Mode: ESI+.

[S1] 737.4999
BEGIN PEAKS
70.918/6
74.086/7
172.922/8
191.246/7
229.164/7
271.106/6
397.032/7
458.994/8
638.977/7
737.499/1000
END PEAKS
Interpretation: No confident match or formula. RT 478 s.

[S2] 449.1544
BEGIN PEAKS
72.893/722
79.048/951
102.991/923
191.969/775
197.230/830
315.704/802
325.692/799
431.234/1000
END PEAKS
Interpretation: Unknown. RT 492 s.

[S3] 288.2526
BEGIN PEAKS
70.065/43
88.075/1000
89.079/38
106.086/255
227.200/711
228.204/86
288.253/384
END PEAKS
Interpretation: [M+H]+ of C16H33NO3: Lauryl diethanolamide, CCCCCCCCCCCC(=O)N(CCO)CCO, or an isomer much like it. Confidence 0.96. RT 514 s.
Assigned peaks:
m/z 70.065 C4H8N+
m/z 88.075 C4H10NO+
m/z 106.086 C4H12NO2+ (loss of C12H22O)
m/z 227.200 C14H27O2+ (loss of C2H7NO)
m/z 288.253 precursor
Ranked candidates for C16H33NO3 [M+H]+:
Lauryl diethanolamide, CCCCCCCCCCCC(=O)N(CCO)CCO 0.15
none of these 0.85

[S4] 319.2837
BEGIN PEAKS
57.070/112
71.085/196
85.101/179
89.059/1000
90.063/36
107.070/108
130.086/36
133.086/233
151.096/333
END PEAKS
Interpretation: Putatively Triethylene Glycol Monododecyl Ether (C18H38O4, [M+H]+): CCCCCCCCCCCCOCCOCCOCCO Chain isomers are possible. RT 527 s.
Assigned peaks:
m/z 57.070 C4H9+
m/z 71.085 C5H11+
m/z 85.101 C6H13+
m/z 107.070 C4H11O3+
m/z 151.096 C6H15O4+ (loss of C12H24)

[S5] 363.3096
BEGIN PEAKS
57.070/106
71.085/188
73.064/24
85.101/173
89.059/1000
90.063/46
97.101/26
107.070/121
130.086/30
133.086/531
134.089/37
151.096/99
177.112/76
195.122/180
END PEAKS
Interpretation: C20H42O5, [M+H]+: 3,6,9,12-Tetraoxatetracosan-1-ol or an isomer (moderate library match). CCCCCCCCCCCCOCCOCCOCCOCCO Branching and double-bond position are not determined by this spectrum. RT 537 s.
Assigned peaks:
m/z 57.070 C4H9+
m/z 71.085 C5H11+
m/z 73.064 C4H9O+
m/z 85.101 C6H13+
m/z 97.101 C7H13+
m/z 107.070 C4H11O3+
m/z 151.096 C6H15O4+
m/z 195.122 C8H19O5+ (loss of C12H24)

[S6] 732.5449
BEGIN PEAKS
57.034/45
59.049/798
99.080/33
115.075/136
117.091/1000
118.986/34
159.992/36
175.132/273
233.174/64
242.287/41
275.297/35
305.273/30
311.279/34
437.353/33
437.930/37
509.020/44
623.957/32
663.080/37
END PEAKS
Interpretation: C36H74O13, seen as [M+NH4]+; assigned to PPG (12), CC(O)COC(C)COC(C)COC(C)COC(C)COC(C)COC(C)COC(C)COC(C)COC(C)COC(C)COC(C)CO. Likely class: Organooxygen compounds. Confidence 0.93. RT 542 s.
Assigned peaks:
m/z 57.034 C3H5O+
m/z 59.049 C3H7O+
m/z 115.075 C6H11O2+
m/z 117.091 C6H13O2+
m/z 175.132 C9H19O3+
m/z 233.174 C12H25O4+
Ranked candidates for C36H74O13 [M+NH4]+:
PPG (12), CC(O)COC(C)COC(C)COC(C)COC(C)COC(C)COC(C)COC(C)COC(C)COC(C)COC(C)COC(C)CO 0.93
none of these 0.07

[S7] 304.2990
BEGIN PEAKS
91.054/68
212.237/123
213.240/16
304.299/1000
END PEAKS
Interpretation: [M]+ of C21H38N: Benzododecinium, CCCCCCCCCCCC[N+](C)(C)Cc1ccccc1, or an isomer much like it. Confidence 0.97. RT 545 s.
Assigned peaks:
m/z 91.054 C7H7+
m/z 212.237 C14H30N+ (loss of C7H8)
m/z 304.299 precursor
Ranked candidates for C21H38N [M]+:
Benzododecinium, CCCCCCCCCCCC[N+](C)(C)Cc1ccccc1 0.97
none of these 0.03

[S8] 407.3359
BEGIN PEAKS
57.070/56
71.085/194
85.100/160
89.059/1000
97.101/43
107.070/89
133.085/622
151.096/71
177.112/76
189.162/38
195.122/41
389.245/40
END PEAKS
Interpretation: C22H46O6, [M+H]+: Laureth-5 or an isomer (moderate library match). C(CCCCCCCCCC)COCCOCCOCCOCCOCCO Chain isomers are possible. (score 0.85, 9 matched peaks). RT 557 s.
Assigned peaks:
m/z 57.070 C4H9+
m/z 71.085 C5H11+
m/z 85.100 C6H13+
m/z 97.101 C7H13+
m/z 151.096 C6H15O4+
m/z 195.122 C8H19O5+

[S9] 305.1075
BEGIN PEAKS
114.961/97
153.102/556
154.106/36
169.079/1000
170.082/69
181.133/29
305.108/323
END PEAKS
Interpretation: C12H21N2O3PS, seen as [M+H]+; assigned to diazinon, CCOP(=S)(OCC)Oc1cc(C)nc(C(C)C)n1. Confidence 0.93. RT 560 s.
Assigned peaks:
m/z 114.961 H4O3PS+ (loss of C12H18N2)
m/z 169.079 C8H13N2S+ (loss of C4H9O3P)
m/z 305.108 precursor
Ranked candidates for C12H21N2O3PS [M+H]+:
diazinon, CCOP(=S)(OCC)Oc1cc(C)nc(C(C)C)n1 0.93
none of these 0.07

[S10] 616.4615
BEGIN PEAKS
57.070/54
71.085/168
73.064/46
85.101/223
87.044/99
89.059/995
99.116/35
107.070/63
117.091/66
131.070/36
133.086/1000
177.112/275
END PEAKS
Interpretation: C30H66NO11+; most likely C30H62O11 as [M+NH4]+. No structure assigned. Confidence 0.98. RT 564 s.
Assigned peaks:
m/z 57.070 C4H9+
m/z 71.085 C5H11+
m/z 73.064 C4H9O+
m/z 85.101 C6H13+
m/z 87.044 C4H7O2+
m/z 89.059 C4H9O2+
m/z 107.070 C4H11O3+
m/z 117.091 C6H13O2+
m/z 133.086 C6H13O3+
m/z 177.112 C8H17O4+
Ranked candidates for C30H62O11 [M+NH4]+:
CCCCCCCCCCOCCOCCOCCOCCOCCOCCOCCOCCOCCOCCO 0.46
none of these 0.54

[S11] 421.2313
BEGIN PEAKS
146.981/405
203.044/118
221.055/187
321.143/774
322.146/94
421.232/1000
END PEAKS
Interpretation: C18H39NaO7P+; most likely C18H39O7P as [M+Na]+. No structure assigned. Confidence 1.00. RT 574 s.
Assigned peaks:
m/z 146.981 C2H5NaO4P+
m/z 203.044 C6H13NaO4P+
m/z 221.055 C6H15NaO5P+
m/z 321.143 C12H27NaO6P+ (loss of C6H12O)
m/z 421.232 precursor
Ranked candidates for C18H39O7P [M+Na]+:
Tri(butoxyethyl)phosphate, CCCCOCCOP(=O)(OCCOCCCC)OCCOCCCC 0.17
none of these 0.83

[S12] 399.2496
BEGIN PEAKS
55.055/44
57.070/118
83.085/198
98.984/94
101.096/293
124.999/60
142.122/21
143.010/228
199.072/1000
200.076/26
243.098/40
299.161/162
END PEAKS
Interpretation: Putatively Tri(butoxyethyl)phosphate (C18H39O7P, [M+H]+): O(CCOCCCC)P(=O)(OCCOCCCC)OCCOCCCC. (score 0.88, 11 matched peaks). RT 575 s.
Assigned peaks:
m/z 57.070 C4H9+
m/z 83.085 C6H11+
m/z 98.984 H4O4P+
m/z 101.096 C6H13O+
m/z 124.999 C2H6O4P+
m/z 143.010 C2H8O5P+
m/z 199.072 C6H16O5P+
m/z 243.098 C8H20O6P+ (loss of C10H20O)
m/z 299.161 C12H28O6P+ (loss of C6H12O)

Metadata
Source given for the study: environmental samples
Acquired on: LTQ Orbitrap Elite
Method: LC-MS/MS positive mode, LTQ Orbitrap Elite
Site: Imperial Beach
Latitude and longitude as deposited: 32.58 N, 117.13 W
Setting: coastal air
Material: aerosol
Dataset: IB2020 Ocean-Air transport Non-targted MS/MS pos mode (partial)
